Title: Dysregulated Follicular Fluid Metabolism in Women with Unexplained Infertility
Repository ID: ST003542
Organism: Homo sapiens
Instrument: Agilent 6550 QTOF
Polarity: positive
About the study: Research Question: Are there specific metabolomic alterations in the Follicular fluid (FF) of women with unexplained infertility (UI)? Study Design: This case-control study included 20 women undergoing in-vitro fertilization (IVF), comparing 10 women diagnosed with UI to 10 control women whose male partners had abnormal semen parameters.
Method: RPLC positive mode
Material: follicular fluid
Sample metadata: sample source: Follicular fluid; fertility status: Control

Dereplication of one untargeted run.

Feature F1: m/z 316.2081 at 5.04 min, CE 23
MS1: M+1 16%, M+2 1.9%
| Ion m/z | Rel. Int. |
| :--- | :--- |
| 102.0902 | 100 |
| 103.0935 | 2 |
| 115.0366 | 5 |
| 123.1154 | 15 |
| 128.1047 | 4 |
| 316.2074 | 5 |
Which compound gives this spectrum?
Ion C16H30NO5+, likely [M+H]+ of C16H29NO5; structure open. Class: Fatty Acyls. (p = 0.91).
Peak formulas, by exact mass: 102.0902: C5H12NO+; 123.1154: C9H15+; 316.2074: C16H30NO5+ precursor
Possible structures for C16H29NO5 [M+H]+ (probability): COC(=O)CCC(=O)OCCN1C(C)(C)CC(O)CC1(C)C: 0.08; CC1(C)CC(OC(=O)CCCC(=O)O)CC(C)(C)N1CCO (in silico): 0.03; COC(=O)CCC(=O)OC1CC(C)(C)N(CCO)C(C)(C)C1 (in silico): 0.03; other: 0.86

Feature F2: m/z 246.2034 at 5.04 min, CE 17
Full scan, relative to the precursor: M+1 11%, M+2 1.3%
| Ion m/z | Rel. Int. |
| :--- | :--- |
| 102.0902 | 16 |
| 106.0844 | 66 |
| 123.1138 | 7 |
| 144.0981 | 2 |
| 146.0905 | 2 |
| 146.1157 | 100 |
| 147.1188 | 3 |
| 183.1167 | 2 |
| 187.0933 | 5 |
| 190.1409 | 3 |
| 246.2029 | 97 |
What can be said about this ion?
Ion C13H28NO3+, likely [M+H]+ of C13H27NO3; structure open. (p = 0.95).
Peak formulas, by exact mass: 102.0902: C5H12NO+; 106.0844: C4H12NO2+; 146.1157: C7H16NO2+; 246.2029: C13H28NO3+ precursor
Possible structures (probability): CC1(C)CC(O)CC(C)(C)N1CCOCCO as [M+H]+ (in silico): 0.16; CC1(C)CC(O)CC(C)(C)N1C(C)(O)CCO as [M+H]+: 0.04; CC(C)(O)CON1C(C)(C)CC(O)CC1(C)C as [M+H]+: 0.04; CC1(C)CC(O)CC(C)(C)[N+]1(CCO)CCO as [M]+: 0.03; other: 0.73

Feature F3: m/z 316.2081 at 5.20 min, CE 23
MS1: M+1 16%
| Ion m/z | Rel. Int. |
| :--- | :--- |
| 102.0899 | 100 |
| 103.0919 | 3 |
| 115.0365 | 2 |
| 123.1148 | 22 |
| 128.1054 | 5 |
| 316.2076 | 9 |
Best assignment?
Ion C16H30NO5+, likely [M+H]+ of C16H29NO5; structure open. Class: Fatty Acyls. (p = 0.91).
Peak formulas, by exact mass: 102.0899: C5H12NO+; 128.1054: C7H14NO+; 316.2076: C16H30NO5+ precursor
Possible structures for C16H29NO5 [M+H]+ (probability): COC(=O)CCC(=O)OCCN1C(C)(C)CC(O)CC1(C)C: 0.08; CC1(C)CC(OC(=O)CCCC(=O)O)CC(C)(C)N1CCO (in silico): 0.03; COC(=O)CCC(=O)OC1CC(C)(C)N(CCO)C(C)(C)C1 (in silico): 0.03; other: 0.86

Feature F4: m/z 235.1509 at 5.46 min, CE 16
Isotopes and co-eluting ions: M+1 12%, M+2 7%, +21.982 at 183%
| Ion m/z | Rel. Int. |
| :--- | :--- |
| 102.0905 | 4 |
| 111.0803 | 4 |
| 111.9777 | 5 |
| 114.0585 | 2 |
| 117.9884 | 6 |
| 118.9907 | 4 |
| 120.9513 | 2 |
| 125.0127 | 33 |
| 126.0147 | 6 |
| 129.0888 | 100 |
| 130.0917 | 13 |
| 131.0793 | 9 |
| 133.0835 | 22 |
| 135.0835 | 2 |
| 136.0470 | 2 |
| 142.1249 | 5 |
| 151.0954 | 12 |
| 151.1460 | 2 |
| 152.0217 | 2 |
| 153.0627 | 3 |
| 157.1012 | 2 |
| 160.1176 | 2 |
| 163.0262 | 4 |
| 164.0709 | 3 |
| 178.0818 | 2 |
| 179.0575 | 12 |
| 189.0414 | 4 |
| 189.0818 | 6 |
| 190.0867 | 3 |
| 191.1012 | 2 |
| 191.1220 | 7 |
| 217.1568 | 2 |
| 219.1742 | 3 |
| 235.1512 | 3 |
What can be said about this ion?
Unassigned.

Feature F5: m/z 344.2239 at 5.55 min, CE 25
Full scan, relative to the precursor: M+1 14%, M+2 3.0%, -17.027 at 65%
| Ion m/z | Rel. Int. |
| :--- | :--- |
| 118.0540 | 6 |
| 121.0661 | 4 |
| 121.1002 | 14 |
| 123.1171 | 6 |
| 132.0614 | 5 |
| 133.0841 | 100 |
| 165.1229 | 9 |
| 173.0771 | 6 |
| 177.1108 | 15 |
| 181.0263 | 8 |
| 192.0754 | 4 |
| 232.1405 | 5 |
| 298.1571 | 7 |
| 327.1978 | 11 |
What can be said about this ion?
C14H30O8, seen as [M+NH4]+; assigned to heptaethylene glycol, OCCOCCOCCOCCOCCOCCOCCO. Class: Organooxygen compounds. (p = 0.92).
Peak formulas, by exact mass: 121.1002: C9H13+; 133.0841: C6H13O3+ from *CCOCCOCCO; 177.1108: C8H17O4+ from *CCOCCOCCOCCO; 327.1978: C14H31O8+ (loss of NH3)
Possible structures for C14H30O8 [M+NH4]+ (probability): heptaethylene glycol, OCCOCCOCCOCCOCCOCCOCCO: 0.92; other: 0.08

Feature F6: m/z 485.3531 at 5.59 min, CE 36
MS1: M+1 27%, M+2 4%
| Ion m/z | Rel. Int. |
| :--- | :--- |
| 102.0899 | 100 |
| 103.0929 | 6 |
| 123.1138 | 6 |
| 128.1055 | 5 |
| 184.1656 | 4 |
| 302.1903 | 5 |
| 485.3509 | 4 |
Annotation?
Ion C26H49N2O6+, likely [M+H]+ of C26H48N2O6; structure open. Class: Piperidines. (p = 0.98).
Peak formulas, by exact mass: 102.0899: C5H12NO+; 128.1055: C7H14NO+; 485.3509: C26H49N2O6+ precursor
Possible structures for C26H48N2O6 [M+H]+ (probability): CC1(C)CC(OC(=O)CCC(=O)OC2CC(C)(C)N(CCO)C(C)(C)C2)CC(C)(C)N1CCO: 0.60; CCON1C(C)(C)CC(OC(=O)CCC(=O)OC2CC(C)(C)N(OCC)C(C)(C)C2)CC1(C)C: 0.04; other: 0.36

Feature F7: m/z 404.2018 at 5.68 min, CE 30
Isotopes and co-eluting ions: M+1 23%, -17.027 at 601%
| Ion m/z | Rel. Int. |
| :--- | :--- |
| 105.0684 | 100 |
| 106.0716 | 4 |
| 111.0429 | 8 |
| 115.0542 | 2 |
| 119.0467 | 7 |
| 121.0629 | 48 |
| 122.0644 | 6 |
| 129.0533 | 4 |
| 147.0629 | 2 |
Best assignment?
Ion C22H30NO6+, likely [M+NH4]+ of C22H26O6; structure open. (p = 0.95).
Peak formulas, by exact mass: 105.0684: C8H9+; 111.0429: C6H7O2+; 121.0629: C8H9O+; 129.0533: C6H9O3+
Possible structures for C22H26O6 [M+NH4]+ (probability): Cc1ccc(C2OC3COC(c4ccc(C)cc4)OC3C(C(O)CO)O2)cc1: 0.47; Cc1ccc(C2OCC(C(O)C(O)C3COC(c4ccc(C)cc4)O3)O2)cc1: 0.09; Cc1ccccc1C1OC2COC(c3ccccc3C)OC2C(C(O)CO)O1: 0.04; Cc1ccc(C2OCC(C3OC(c4ccc(C)cc4)OC3C(O)CO)O2)cc1: 0.03; other: 0.37

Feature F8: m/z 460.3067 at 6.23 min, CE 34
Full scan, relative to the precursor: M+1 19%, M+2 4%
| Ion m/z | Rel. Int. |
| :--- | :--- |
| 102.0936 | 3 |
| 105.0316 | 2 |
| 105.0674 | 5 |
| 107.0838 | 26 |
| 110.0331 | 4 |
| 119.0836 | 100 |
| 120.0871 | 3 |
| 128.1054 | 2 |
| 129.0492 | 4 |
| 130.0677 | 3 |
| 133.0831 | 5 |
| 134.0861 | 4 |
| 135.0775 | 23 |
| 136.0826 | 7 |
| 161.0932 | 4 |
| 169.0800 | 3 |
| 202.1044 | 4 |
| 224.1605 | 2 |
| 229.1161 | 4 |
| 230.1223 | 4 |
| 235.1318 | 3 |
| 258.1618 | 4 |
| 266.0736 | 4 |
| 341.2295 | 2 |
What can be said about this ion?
No confident match or formula.

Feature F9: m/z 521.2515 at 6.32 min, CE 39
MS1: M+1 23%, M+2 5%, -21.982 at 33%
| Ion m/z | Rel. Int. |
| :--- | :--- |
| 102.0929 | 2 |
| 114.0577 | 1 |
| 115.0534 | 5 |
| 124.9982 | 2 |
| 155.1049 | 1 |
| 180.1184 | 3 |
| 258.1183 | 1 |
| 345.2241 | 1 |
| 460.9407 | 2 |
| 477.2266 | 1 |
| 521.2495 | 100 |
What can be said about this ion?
Unassigned.

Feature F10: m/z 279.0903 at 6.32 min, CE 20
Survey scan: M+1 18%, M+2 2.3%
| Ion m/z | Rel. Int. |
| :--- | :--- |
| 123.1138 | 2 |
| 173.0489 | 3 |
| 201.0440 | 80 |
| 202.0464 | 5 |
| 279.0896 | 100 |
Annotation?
Ion C18H16OP+, likely [M+H]+ of C18H15OP; structure open. Class: Benzene and substituted derivatives. (p = 1.00).
Peak formulas, by exact mass: 201.0440: C12H10OP+ (loss of C6H6); 279.0896: C18H16OP+ precursor

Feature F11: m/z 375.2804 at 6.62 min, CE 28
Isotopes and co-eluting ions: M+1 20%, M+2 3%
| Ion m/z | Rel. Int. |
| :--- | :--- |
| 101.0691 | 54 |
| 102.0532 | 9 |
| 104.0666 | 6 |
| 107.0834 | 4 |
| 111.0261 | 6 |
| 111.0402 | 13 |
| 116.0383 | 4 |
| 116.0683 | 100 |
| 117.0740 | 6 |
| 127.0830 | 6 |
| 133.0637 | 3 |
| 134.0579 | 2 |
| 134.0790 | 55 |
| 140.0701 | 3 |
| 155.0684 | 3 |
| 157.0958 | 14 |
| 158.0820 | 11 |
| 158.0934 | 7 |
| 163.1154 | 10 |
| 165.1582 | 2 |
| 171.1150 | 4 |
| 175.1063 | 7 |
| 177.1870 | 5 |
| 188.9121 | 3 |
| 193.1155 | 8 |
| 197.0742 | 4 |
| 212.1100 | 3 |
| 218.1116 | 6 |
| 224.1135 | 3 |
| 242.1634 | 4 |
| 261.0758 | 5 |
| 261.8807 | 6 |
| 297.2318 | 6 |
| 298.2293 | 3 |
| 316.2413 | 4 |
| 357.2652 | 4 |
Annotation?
No annotation.

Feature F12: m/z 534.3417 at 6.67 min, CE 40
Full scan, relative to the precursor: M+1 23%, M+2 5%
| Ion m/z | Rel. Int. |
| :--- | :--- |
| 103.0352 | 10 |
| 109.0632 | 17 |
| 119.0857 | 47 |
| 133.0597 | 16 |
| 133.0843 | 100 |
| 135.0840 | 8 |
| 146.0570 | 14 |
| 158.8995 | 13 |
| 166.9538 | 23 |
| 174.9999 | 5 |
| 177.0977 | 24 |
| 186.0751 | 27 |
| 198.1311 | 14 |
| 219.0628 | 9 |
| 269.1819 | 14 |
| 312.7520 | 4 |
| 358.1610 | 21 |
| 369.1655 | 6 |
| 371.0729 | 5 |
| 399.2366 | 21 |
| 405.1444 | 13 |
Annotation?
Unassigned.

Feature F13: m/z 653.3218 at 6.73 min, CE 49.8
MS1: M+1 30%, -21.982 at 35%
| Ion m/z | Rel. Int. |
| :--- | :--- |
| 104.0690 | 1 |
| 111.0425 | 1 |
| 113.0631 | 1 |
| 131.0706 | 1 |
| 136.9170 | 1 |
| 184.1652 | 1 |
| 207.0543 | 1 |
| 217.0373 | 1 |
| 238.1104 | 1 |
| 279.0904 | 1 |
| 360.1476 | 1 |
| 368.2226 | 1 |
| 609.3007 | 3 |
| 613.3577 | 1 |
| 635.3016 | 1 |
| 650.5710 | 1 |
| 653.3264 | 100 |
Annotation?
Not annotated.

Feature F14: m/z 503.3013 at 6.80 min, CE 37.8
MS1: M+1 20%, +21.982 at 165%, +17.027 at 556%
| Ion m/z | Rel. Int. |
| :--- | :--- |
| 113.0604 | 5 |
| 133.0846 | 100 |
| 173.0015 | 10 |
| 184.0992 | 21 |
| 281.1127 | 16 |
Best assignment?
C22H46O12, seen as [M+H]+; assigned to undecaethylene glycol, OCCOCCOCCOCCOCCOCCOCCOCCOCCOCCOCCO. (p = 0.91).
Peak formulas, by exact mass: 133.0846: C6H13O3+ from *CCOCCOCCO
Possible structures for C22H46O12 [M+H]+ (probability): undecaethylene glycol, OCCOCCOCCOCCOCCOCCOCCOCCOCCOCCOCCO: 0.91; other: 0.09

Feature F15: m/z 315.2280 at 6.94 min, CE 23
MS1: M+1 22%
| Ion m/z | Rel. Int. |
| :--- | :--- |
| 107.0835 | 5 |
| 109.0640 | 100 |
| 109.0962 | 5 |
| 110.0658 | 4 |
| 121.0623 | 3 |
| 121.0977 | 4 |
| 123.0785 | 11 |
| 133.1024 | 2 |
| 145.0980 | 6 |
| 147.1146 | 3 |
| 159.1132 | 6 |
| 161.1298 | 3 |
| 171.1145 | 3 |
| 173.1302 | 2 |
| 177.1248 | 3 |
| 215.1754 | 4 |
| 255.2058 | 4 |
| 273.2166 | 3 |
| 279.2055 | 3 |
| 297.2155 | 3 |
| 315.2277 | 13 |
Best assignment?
Composition C21H31O2+; not identified further. Possibly formed in the source. (p = 0.98).
Peak formulas, by exact mass: 109.0640: C7H9O+; 123.0785: C8H11O+; 315.2277: C21H31O2+ precursor

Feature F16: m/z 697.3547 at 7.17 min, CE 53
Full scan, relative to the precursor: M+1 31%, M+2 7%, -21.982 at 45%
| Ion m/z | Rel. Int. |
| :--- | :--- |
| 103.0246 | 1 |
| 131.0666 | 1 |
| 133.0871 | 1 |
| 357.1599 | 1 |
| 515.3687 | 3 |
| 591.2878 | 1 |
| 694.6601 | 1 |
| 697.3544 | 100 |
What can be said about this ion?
No annotation.

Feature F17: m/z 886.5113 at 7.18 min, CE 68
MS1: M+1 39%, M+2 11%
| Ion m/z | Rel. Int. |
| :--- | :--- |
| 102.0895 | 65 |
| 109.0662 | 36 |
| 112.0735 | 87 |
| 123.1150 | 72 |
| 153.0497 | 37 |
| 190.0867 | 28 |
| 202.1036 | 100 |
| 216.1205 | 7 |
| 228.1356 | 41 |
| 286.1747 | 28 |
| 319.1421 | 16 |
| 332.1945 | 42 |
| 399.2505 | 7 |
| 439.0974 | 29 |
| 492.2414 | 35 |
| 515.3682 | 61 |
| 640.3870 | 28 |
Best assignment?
Unknown.

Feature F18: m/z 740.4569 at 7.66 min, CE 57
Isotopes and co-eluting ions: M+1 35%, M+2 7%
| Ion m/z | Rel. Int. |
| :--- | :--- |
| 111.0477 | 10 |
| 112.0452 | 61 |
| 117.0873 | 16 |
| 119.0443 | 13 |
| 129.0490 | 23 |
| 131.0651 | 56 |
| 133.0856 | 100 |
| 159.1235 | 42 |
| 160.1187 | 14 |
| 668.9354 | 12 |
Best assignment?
Unknown.
